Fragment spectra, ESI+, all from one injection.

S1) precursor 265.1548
strong (>30%): 247.1452 [C14H19N2O2+ (H2O lost)] 265.1563 [C14H21N2O3+ precursor]
medium (5-30%): 219.1500 [C13H19N2O+ (CH2O2 lost)] 247.1099
weak (<5%): 93.0700 105.0701 119.0855 121.1014 124.0759 131.0858 142.0867 145.1012 159.0807 161.0967 173.0954 176.1069 201.0902 202.0867 203.1191 206.0810 206.1177 219.1143 220.0968 [C12H14NO3+ (C2H7N lost)] 229.1355 233.0939 233.1289 248.0910 248.1288 [C14H18NO3+ (NH3 lost)]
Call: Composition C14H21N2O3+; not identified further. Estimated probability 1.00. Elutes at 3.0 min.

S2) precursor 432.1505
strong (>30%): 259.0972 [C15H15O4+] 287.0919 [C16H15O5+] 305.1023 [C16H17O6+] 315.0864 [C17H15O6+] 315.1232 333.0972 [C17H17O7+ (CH9NO4 lost)] 333.1341 351.1079 [C17H19O8+ (CH7NO3 lost)] 351.1449 361.0912 [C18H17O8+ (H9NO3 lost)] 361.1289 369.1173 379.1019 [C18H19O9+ (2 H2O + NH3 lost)] 379.1402 397.1134 [C18H21O10+ (H2O + NH3 lost)] 397.1514 415.1160
medium (5-30%): 201.0915 [C13H13O2+] 217.0859 [C13H13O3+] 243.1020 [C15H15O3+] 245.0809 273.1127 [C16H17O4+] 287.1284 [C17H19O4+] 289.1077 [C16H17O5+] 291.0869 [C15H15O6+] 319.0818 [C16H15O7+] 323.1133 [C16H19O7+] 337.0919 [C16H17O8+ (C2H9NO3 lost)]
Call: Ion C18H26NO11+, likely [M+NH4]+ of C18H22O11; structure open. Estimated probability 0.92. Elutes at 3.0 min.

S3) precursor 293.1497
strong (>30%): 293.1506 [C15H21N2O4+ precursor]
medium (5-30%): 261.1238 [C14H17N2O3+ (CH4O lost)] 275.1036 275.1392 [C15H19N2O3+ (H2O lost)]
weak (<5%): 95.0492 [C6H7O+] 99.0442 [C5H7O2+] 105.0700 [C8H9+] 109.0651 [C7H9O+] 113.0598 [C6H9O2+] 124.0760 [C7H10NO+] 136.0757 [C8H10NO+] 145.1013 [C11H13+] 147.0805 [C10H11O+] 159.0811 [C11H11O+] 159.1169 [C12H15+] 162.0912 [C10H12NO+] 165.0915 [C10H13O2+] 173.0960 [C12H13O+] 230.0824 [C13H12NO3+ (C2H9NO lost)] 230.1177 [C14H16NO2+ (CH5NO2 lost)] 233.1321 247.1068 247.1429 248.1281 [C14H18NO3+ (CH3NO lost)] 249.1610 [C14H21N2O2+ (CO2 lost)] 258.1116 276.0874 276.1242 [C15H18NO4+ (NH3 lost)]
Call: Composition C15H21N2O4+; not identified further. Possibly formed in the source. Estimated probability 1.00. Elutes at 3.1 min.

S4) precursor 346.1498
strong (>30%): 110.0602 247.0968 [C14H15O4+ (CH9NO4 lost)] 265.1075 [C14H17O5+ (CH7NO3 lost)] 283.1181 [C14H19O6+ (CH5NO2 lost)] 293.1025 [C15H17O6+ (2 H2O + NH3 lost)] 311.1130 [C15H19O7+ (H2O + NH3 lost)] 329.1235 [C15H21O8+ (NH3 lost)]
medium (5-30%): 89.0599 [C4H9O2+] 163.0757 [C10H11O2+] 177.0912 [C11H13O2+] 191.0703 201.0913 [C13H13O2+] 203.1069 [C13H15O2+] 205.0860 [C12H13O3+] 219.1021 [C13H15O3+] 233.0814 [C13H13O4+] 237.1126 [C13H17O4+] 251.0915 [C13H15O5+ (C2H9NO3 lost)] 265.0715 [C13H13O6+ (C2H11NO2 lost)] 275.0918 [C15H15O5+ (H9NO3 lost)] 275.1281 283.0820 [C13H15O7+ (C2H9NO lost)] 293.1382 311.0766 311.1491 314.1217 329.0867 329.2046
Call: Composition C15H24NO8+; not identified further. Estimated probability 1.00. Elutes at 3.1 min.

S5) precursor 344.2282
strong (>30%): 89.0598 [C4H9O2+] 133.0860 [C6H13O3+] 327.2016 [C14H31O8+ (NH3 lost)]
medium (5-30%): 177.1123 [C8H17O4+] 309.0970
weak (<5%): 87.0442 221.1383 239.1492 263.0916 281.1021 283.1753 291.0863 291.1227 308.1132 309.1334 327.1082
Call: [M+NH4]+ of C14H30O8: heptaethylene glycol, OCCOCCOCCOCCOCCOCCOCCO, or an isomer much like it. Estimated probability 0.90. Elutes at 3.1 min.
Chance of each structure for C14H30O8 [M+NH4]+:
  0.15 heptaethylene glycol, OCCOCCOCCOCCOCCOCCOCCO
  0.85 other

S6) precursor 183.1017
strong (>30%): 95.0856 [C7H11+ (C3H4O3 lost)] 99.0442 [C5H7O2+ (C5H8O lost)] 123.0805 [C8H11O+ (C2H4O2 lost)] 125.0598 [C7H9O2+ (C3H6O lost)] 137.0963 [C9H13O+ (CH2O2 lost)] 155.1068 [C9H15O2+ (CO lost)] 165.0911 [C10H13O2+ (H2O lost)] 168.0605 183.1015 [C10H15O3+ precursor]
medium (5-30%): 79.0545 [C6H7+] 81.0702 [C6H9+] 83.0494 [C5H7O+] 85.0650 [C5H9O+ (C5H6O2 lost)] 93.0700 [C7H9+ (C3H6O3 lost)] 95.0493 [C6H7O+ (C4H8O2 lost)] 97.0649 [C6H9O+ (C4H6O2 lost)] 105.0700 [C8H9+ (C2H6O3 lost)] 109.0649 [C7H9O+ (C3H6O2 lost)] 109.1013 [C8H13+ (C2H2O3 lost)] 119.0857 [C9H11+ (CH2O2 + H2O lost)] 123.0443 [C7H7O2+ (C3H8O lost)] 124.0758 127.0755 [C7H11O2+ (C3H4O lost)] 137.0601 [C8H9O2+ (C2H6O lost)] 138.0912 141.0912 [C8H13O2+ (C2H2O lost)] 147.0806 [C10H11O+ (2 H2O lost)] 166.0863
Call: Composition C10H15O3+; not identified further. Estimated probability 1.00. Elutes at 3.1 min.

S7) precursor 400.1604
strong (>30%): 273.1126 [C16H17O4+] 301.1076 [C17H17O5+ (CH9NO4 lost)] 319.1186 [C17H19O6+ (CH7NO3 lost)] 337.1302 347.1134 [C18H19O7+ (2 H2O + NH3 lost)] 365.0865 365.1243 [C18H21O8+ (H2O + NH3 lost)] 383.1364
medium (5-30%): 87.0442 [C4H7O2+] 99.0442 [C5H7O2+] 111.0442 [C6H7O2+] 215.1064 [C14H15O2+] 229.1222 [C15H17O2+] 231.1018 [C14H15O3+] 255.1020 [C16H15O3+] 257.1176 [C16H17O3+] 259.0971 [C15H15O4+] 301.1437 319.0818 [C16H15O7+ (C2H11NO2 lost)] 329.1026 [C18H17O6+ (H9NO3 lost)] 329.1391 337.0922 [C16H17O8+ (C2H9NO lost)] 347.0762 347.1503 365.1618 382.1538 383.0969 400.1553
Call: Ion C18H26NO9+, likely [M+NH4]+ of C18H22O9; structure open. Estimated probability 0.98. Elutes at 3.1 min.

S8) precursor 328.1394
strong (>30%): 99.0442 [C5H7O2+]
medium (5-30%): 89.0599 [C4H9O2+] 117.0548 [C5H9O3+] 133.0860 [C6H13O3+] 161.0813 [C7H13O4+] 177.0913 [C11H13O2+] 201.0917 [C13H13O2+] 203.1066 [C13H15O2+] 205.1074 [C9H17O5+] 219.1023 [C13H15O3+] 229.0867 [C14H13O3+ (CH9NO4 lost)] 247.0969 [C14H15O4+ (CH7NO3 lost)] 247.1338 250.1078 [C13H16NO4+ (C2H6O3 lost)] 264.1220 265.1084 275.0928 275.1287 282.1347 [C14H20NO5+ (CH2O2 lost)] 292.1197 293.1037 293.1398 310.0938 310.1298 [C15H20NO6+ (H2O lost)] 310.1664 311.1165 311.1516 328.1439
Call: Ion C15H22NO7+, likely [M+NH4]+ of C15H18O7; structure open. Estimated probability 0.91. Elutes at 3.2 min.

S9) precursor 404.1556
strong (>30%): 87.0442 [C4H7O2+] 277.1075 [C15H17O5+] 305.1022 [C16H17O6+ (CH9NO4 lost)] 323.1130 [C16H19O7+ (CH7NO3 lost)] 333.0968 [C17H17O7+ (H9NO3 lost)] 333.1339 341.1237 [C16H21O8+ (CH5NO2 lost)] 351.1076 [C17H19O8+ (2 H2O + NH3 lost)] 351.1451 369.1185 [C17H21O9+ (H2O + NH3 lost)]
medium (5-30%): 113.0598 [C6H9O2+] 189.0911 [C12H13O2+] 217.0862 [C13H13O3+] 231.1017 [C14H15O3+] 235.0966 [C13H15O4+] 245.0807 [C14H13O4+] 259.0969 [C15H15O4+] 261.1128 [C15H17O4+] 263.0920 [C14H15O5+] 287.0919 [C16H15O5+] 287.1283 291.0866 [C15H15O6+] 305.1384 309.0976 [C15H17O7+ (C2H9NO3 lost)] 323.0762 [C15H15O8+ (C2H11NO2 lost)] 369.1555 387.1235 404.1579 [C17H26NO10+ precursor]
Call: Ion C17H26NO10+, likely [M+NH4]+ of C17H22O10; structure open. Estimated probability 0.98. Elutes at 3.2 min.

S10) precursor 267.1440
strong (>30%): 117.0547 [C5H9O3+]
medium (5-30%): 89.0598 [C4H9O2+] 133.0861 [C6H13O3+] 179.1186 205.1702 222.1129 231.1502 249.1260 249.1601 250.1074
weak (<5%): 87.0441 [C4H7O2+] 95.0492 119.0857 124.0758 131.0705 133.1010 138.0913 147.0804 161.0812 161.0963 175.0749 189.0899 203.1055 204.1019 221.1301 231.1001 232.0976 235.1105
Call: Ion C11H23O7+, likely [M+H]+ of C11H22O7; structure open. Estimated probability 0.99. Elutes at 3.4 min.

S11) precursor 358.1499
strong (>30%): 89.0599 [C4H9O2+] 103.0391 [C4H7O3+] 133.0861 [C6H13O3+] 323.1131 [C16H19O7+ (H2O + NH3 lost)]
medium (5-30%): 87.0442 [C4H7O2+] 103.0753 [C5H11O2+] 114.0915 131.0704 [C6H11O3+] 147.0653 [C6H11O4+] 175.0967 [C8H15O4+] 177.1124 [C8H17O4+] 207.1227 [C9H19O5+] 217.0864 [C13H13O3+] 231.1021 [C14H15O3+] 235.1179 [C10H19O6+] 249.1126 [C14H17O4+] 259.0968 [C15H15O4+ (CH9NO4 lost)] 259.1333 263.0920 [C14H15O5+ (C2H9NO3 lost)] 277.1075 [C15H17O5+ (CH7NO3 lost)] 287.0916 [C16H15O5+ (H9NO3 lost)] 287.1281 295.1183 [C15H19O6+ (CH5NO2 lost)] 305.1021 [C16H17O6+ (2 H2O + NH3 lost)] 305.1388 323.1493 341.1239 [C16H21O8+ (NH3 lost)] 341.1808
Call: Composition C16H24NO8+; not identified further. Estimated probability 1.00. Elutes at 3.4 min.

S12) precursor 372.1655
strong (>30%): 99.0442 [C5H7O2+] 103.0391 [C4H7O3+] 273.1127 [C16H17O4+ (CH9NO4 lost)] 291.0871 [C15H15O6+ (C2H11NO2 lost)] 291.1233 [C16H19O5+ (CH7NO3 lost)] 301.1075 [C17H17O5+ (H9NO3 lost)] 309.0973 [C15H17O7+ (C2H9NO lost)] 319.1183 [C17H19O6+ (2 H2O + NH3 lost)] 337.0923 337.1292 [C17H21O7+ (H2O + NH3 lost)] 355.1028 355.1401 [C17H23O8+ (NH3 lost)]
medium (5-30%): 87.0442 [C4H7O2+] 89.0599 [C4H9O2+] 203.1071 [C13H15O2+] 227.1070 [C15H15O2+] 229.1226 [C15H17O2+] 231.1021 [C14H15O3+] 245.0809 [C14H13O4+] 245.1176 [C15H17O3+] 259.0970 [C15H15O4+] 263.0923 [C14H15O5+] 277.1076 [C15H17O5+ (C2H9NO3 lost)] 301.1438 309.1346 [C16H21O6+ (CH5NO2 lost)] 319.0815 319.1544 354.1191
Call: Ion C17H26NO8+, likely [M+NH4]+ of C17H22O8; structure open. Estimated probability 0.98. Elutes at 3.4 min.

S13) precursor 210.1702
strong (>30%): 117.0911 [C6H13O2+ (C3H11NO2 lost)] 193.1436 [C9H21O4+ (NH3 lost)]
medium (5-30%): 164.1068 166.0501 175.1331 [C9H19O3+ (H2O + NH3 lost)] 192.1017 192.1383
weak (<5%): 81.0337 [C5H5O+] 87.0441 98.0601 99.0805 [C6H11O+] 117.0547 124.1122 135.1017 150.0910 150.1278 164.1434 168.1016 178.0863
Call: Ion C9H24NO4+, likely [M+NH4]+ of C9H20O4; structure open. Likely class: Organooxygen compounds. Estimated probability 0.96. Elutes at 3.5 min.

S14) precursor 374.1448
strong (>30%): 247.0968 [C14H15O4+] 275.0919 [C15H15O5+ (CH9NO4 lost)] 293.1024 [C15H17O6+ (CH7NO3 lost)] 303.1232 311.1129 [C15H19O7+ (CH5NO2 lost)] 321.0971 [C16H17O7+ (2 H2O + NH3 lost)] 321.1339 339.1078 [C16H19O8+ (H2O + NH3 lost)] 339.1449 357.1186 [C16H21O9+ (NH3 lost)]
medium (5-30%): 189.0912 [C12H13O2+] 203.1066 [C13H15O2+] 205.0863 [C12H13O3+] 215.1066 [C14H15O2+] 219.1017 [C13H15O3+] 229.0867 [C14H13O3+] 231.1018 [C14H15O3+] 233.0813 [C13H13O4+] 249.1121 [C14H17O4+] 251.0917 [C13H15O5+] 261.0763 [C14H13O5+] 261.1126 [C15H17O4+] 265.1075 [C14H17O5+] 275.1279 279.0870 [C14H15O6+ (C2H9NO3 lost)] 293.1387 303.0868 [C16H15O6+ (H9NO3 lost)] 357.1548
Call: Ion C16H24NO9+, likely [M+NH4]+ of C16H20O9; structure open. Estimated probability 0.99. Elutes at 3.6 min.

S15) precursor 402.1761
strong (>30%): 87.0442 [C4H7O2+] 89.0598 [C4H9O2+] 103.0391 [C4H7O3+] 133.0860 [C6H13O3+] 303.0869 [C16H15O6+ (C2H13NO3 lost)] 303.1234 [C17H19O5+ (CH9NO4 lost)] 321.0973 [C16H17O7+ (C2H11NO2 lost)] 321.1339 [C17H21O6+ (CH7NO3 lost)] 331.1182 [C18H19O6+ (H9NO3 lost)] 339.1081 [C16H19O8+ (C2H9NO lost)] 349.0917 349.1289 [C18H21O7+ (2 H2O + NH3 lost)] 367.1024 367.1400 [C18H23O8+ (H2O + NH3 lost)] 385.1133 385.1507 [C18H25O9+ (NH3 lost)]
medium (5-30%): 215.1071 [C14H15O2+] 231.1019 247.0966 257.1178 [C16H17O3+] 261.1127 [C15H17O4+] 275.0920 [C15H15O5+] 275.1282 [C16H19O4+] 285.1129 [C17H17O4+] 289.1077 [C16H17O5+] 293.1027 [C15H17O6+] 307.1184 [C16H19O6+ (C2H9NO3 lost)] 339.1447 [C17H23O7+ (CH5NO2 lost)]
Call: Ion C18H28NO9+, likely [M+NH4]+ of C18H24O9; structure open. Estimated probability 0.97. Elutes at 3.6 min.

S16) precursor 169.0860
strong (>30%): 109.0649 [C7H9O+ (C2H4O2 lost)] 111.0442 [C6H7O2+ (C3H6O lost)] 123.0805 [C8H11O+ (CH2O2 lost)] 127.0755 [C7H11O2+ (C2H2O lost)] 169.0861 [C9H13O3+ precursor]
medium (5-30%): 81.0701 [C6H9+ (C3H4O3 lost)] 85.0650 [C5H9O+ (C4H4O2 lost)] 95.0856 [C7H11+ (C2H2O3 lost)] 99.0805 [C6H11O+ (C3H2O2 lost)] 141.0911 [C8H13O2+ (CO lost)] 151.0755 [C9H11O2+ (H2O lost)] 151.1118
weak (<5%): 79.0545 83.0493 93.0700 95.0493 [C6H7O+ (C3H6O2 lost)] 105.0700 107.0856 109.1013 111.0802
Call: Composition C9H13O3+; not identified further. Estimated probability 1.00. Elutes at 3.6 min.
Chance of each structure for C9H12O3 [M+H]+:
  0.18 3-methyl-2-(3-oxobutyl)-2H-furan-5-one, CC(=O)CCC1OC(=O)C=C1C
  0.04 Epoxyoxophorone, CC1(C)CC(=O)C2OC2(C)C1=O
  0.03 2-(3-oxobutyl)cyclopentane-1,3-dione, CC(=O)CCC1C(=O)CCC1=O
  0.03 CC(=O)CCC1=C(C)COC1=O (in silico)
  0.72 other

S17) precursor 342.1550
strong (>30%): 87.0442 [C4H7O2+] 89.0599 [C4H9O2+] 103.0391 [C4H7O3+] 113.0598 [C6H9O2+] 133.0861 [C6H13O3+] 256.1913 261.1126 [C15H17O4+ (CH7NO3 lost)] 279.1237 [C15H19O5+ (CH5NO2 lost)] 289.1076 [C16H17O5+ (2 H2O + NH3 lost)] 307.1188 [C16H19O6+ (H2O + NH3 lost)] 307.1814 324.1087 324.1453 [C16H22NO6+ (H2O lost)] 325.1309
medium (5-30%): 117.0549 [C5H9O3+] 173.0963 [C12H13O+] 201.0909 [C13H13O2+] 215.1070 [C14H15O2+] 217.1225 [C14H17O2+] 233.1175 [C14H17O3+] 243.1023 [C15H15O3+ (CH9NO4 lost)] 274.2018 278.1038 289.1437 306.0988 306.1355 307.0816 325.0919
Call: Composition C16H24NO7+; not identified further. Estimated probability 1.00. Elutes at 3.7 min.

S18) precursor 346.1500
strong (>30%): 247.0968 [C14H15O4+ (CH9NO4 lost)] 265.1073 [C14H17O5+ (CH7NO3 lost)] 283.1178 [C14H19O6+ (CH5NO2 lost)] 293.1022 [C15H17O6+ (2 H2O + NH3 lost)] 293.1381 311.1128 [C15H19O7+ (H2O + NH3 lost)] 311.1489 329.1231 [C15H21O8+ (NH3 lost)]
medium (5-30%): 159.0805 [C11H11O+] 161.0963 [C11H13O+] 163.0756 [C10H11O2+] 177.0911 [C11H13O2+] 191.0704 191.1067 [C12H15O2+] 201.0912 [C13H13O2+] 203.1065 [C13H15O2+] 205.0863 [C12H13O3+] 219.1022 [C13H15O3+] 221.1174 [C13H17O3+] 223.0965 [C12H15O4+] 233.0811 [C13H13O4+] 237.1123 [C13H17O4+] 247.1334 251.0916 [C13H15O5+ (C2H9NO3 lost)] 275.0919 [C15H15O5+ (H9NO3 lost)] 275.1278 279.0865 [C14H15O6+ (CH9NO2 lost)] 297.0971 [C14H17O7+ (CH7NO lost)]
Call: Ion C15H24NO8+, likely [M+NH4]+ of C15H20O8; structure open. Estimated probability 0.99. Elutes at 3.7 min.

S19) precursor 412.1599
strong (>30%): 313.1439 331.1183 [C18H19O6+ (CH7NO3 lost)] 331.1548 349.1299 359.1130 [C19H19O7+ (2 H2O + NH3 lost)] 359.1502 377.1246 [C19H21O8+ (H2O + NH3 lost)] 377.1617 395.1320
medium (5-30%): 241.1231 [C16H17O2+] 243.1019 [C15H15O3+] 257.1180 [C16H17O3+] 267.1025 [C17H15O3+] 269.1176 [C17H17O3+] 271.0969 [C16H15O4+] 285.1125 [C17H17O4+] 285.1485 [C18H21O3+] 287.1285 [C17H19O4+] 289.1078 [C16H17O5+] 299.0918 [C17H15O5+] 303.1233 [C17H19O5+] 313.1074 [C18H17O5+ (CH9NO4 lost)] 317.1040 341.1017 [C19H17O6+ (H9NO3 lost)] 341.1388 376.1417 394.1511 [C19H24NO8+ (H2O lost)] 395.1763
Call: Composition C19H26NO9+; not identified further. Estimated probability 0.99. Elutes at 3.8 min.

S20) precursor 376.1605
strong (>30%): 217.0862 [C13H13O3+] 235.0970 [C13H15O4+] 249.1128 [C14H17O4+] 263.0920 [C14H15O5+] 277.1074 [C15H17O5+ (CH9NO4 lost)] 281.1024 [C14H17O6+ (C2H9NO3 lost)] 295.1180 [C15H19O6+ (CH7NO3 lost)] 305.1023 [C16H17O6+ (H9NO3 lost)] 305.1386 309.0971 [C15H17O7+ (CH9NO2 lost)] 313.1282 [C15H21O7+ (CH5NO2 lost)] 323.1129 [C16H19O7+ (2 H2O + NH3 lost)] 323.1493 341.1234 [C16H21O8+ (H2O + NH3 lost)]
medium (5-30%): 95.0493 [C6H7O+] 109.0648 [C7H9O+] 175.0750 [C11H11O2+] 189.0911 [C12H13O2+] 207.1015 [C12H15O3+] 221.0812 231.1017 [C14H15O3+] 245.0812 [C14H13O4+] 253.1077 [C13H17O5+] 259.0971 [C15H15O4+] 295.0819 [C14H15O7+ (C2H11NO2 lost)] 313.0916 [C14H17O8+ (C2H9NO lost)] 341.0865 359.1287
Call: Ion C16H26NO9+, likely [M+NH4]+ of C16H22O9; structure open. Estimated probability 1.00. Elutes at 3.8 min.

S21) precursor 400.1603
strong (>30%): 273.1127 [C16H17O4+] 301.1076 [C17H17O5+ (CH9NO4 lost)] 301.1441 319.1182 [C17H19O6+ (CH7NO3 lost)] 337.1292 [C17H21O7+ (CH5NO2 lost)] 347.1129 [C18H19O7+ (2 H2O + NH3 lost)] 347.1501 365.1239 [C18H21O8+ (H2O + NH3 lost)] 365.1612 383.1348 [C18H23O9+ (NH3 lost)]
medium (5-30%): 99.0442 [C5H7O2+] 213.0915 [C14H13O2+] 215.1071 [C14H15O2+] 227.1073 [C15H15O2+] 229.1223 [C15H17O2+] 231.1015 [C14H15O3+] 245.1178 [C15H17O3+] 255.1022 [C16H15O3+] 257.1167 [C16H17O3+] 259.0969 [C15H15O4+] 275.1281 [C16H19O4+] 283.0968 [C17H15O4+] 287.0918 [C16H15O5+] 291.1233 [C16H19O5+] 305.1026 [C16H17O6+ (C2H9NO3 lost)] 319.1545 329.1018 [C18H17O6+ (H9NO3 lost)] 329.1390
Call: Ion C18H26NO9+, likely [M+NH4]+ of C18H22O9; structure open. Estimated probability 0.99. Elutes at 3.8 min.

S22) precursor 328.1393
strong (>30%): 89.0599 [C4H9O2+] 117.0547 [C5H9O3+] 133.0861 [C6H13O3+] 229.1225 247.0968 [C14H15O4+ (CH7NO3 lost)] 247.1333 265.1076 [C14H17O5+ (CH5NO2 lost)] 275.0921 [C15H15O5+ (2 H2O + NH3 lost)] 275.1280 293.1027 [C15H17O6+ (H2O + NH3 lost)] 293.1389 296.1134 [C14H18NO6+ (CH4O lost)] 310.1293 [C15H20NO6+ (H2O lost)] 311.1135 [C15H19O7+ (NH3 lost)] 311.1500 311.2070 328.1409 [C15H22NO7+ precursor]
medium (5-30%): 99.0806 [C6H11O+] 121.1012 [C9H13+] 195.1228 203.1067 [C13H15O2+] 205.0865 [C12H13O3+] 219.1022 [C13H15O3+] 250.1082 [C13H16NO4+ (C2H6O3 lost)] 264.1241 [C14H18NO4+ (CH2O2 + H2O lost)] 278.1034 [C14H16NO5+ (CH6O2 lost)] 292.1197 292.2271
Call: Composition C15H22NO7+; not identified further. Estimated probability 1.00. Elutes at 3.9 min.

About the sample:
Source given for the study: environmental samples
Instrument: Q Exactive
Preparation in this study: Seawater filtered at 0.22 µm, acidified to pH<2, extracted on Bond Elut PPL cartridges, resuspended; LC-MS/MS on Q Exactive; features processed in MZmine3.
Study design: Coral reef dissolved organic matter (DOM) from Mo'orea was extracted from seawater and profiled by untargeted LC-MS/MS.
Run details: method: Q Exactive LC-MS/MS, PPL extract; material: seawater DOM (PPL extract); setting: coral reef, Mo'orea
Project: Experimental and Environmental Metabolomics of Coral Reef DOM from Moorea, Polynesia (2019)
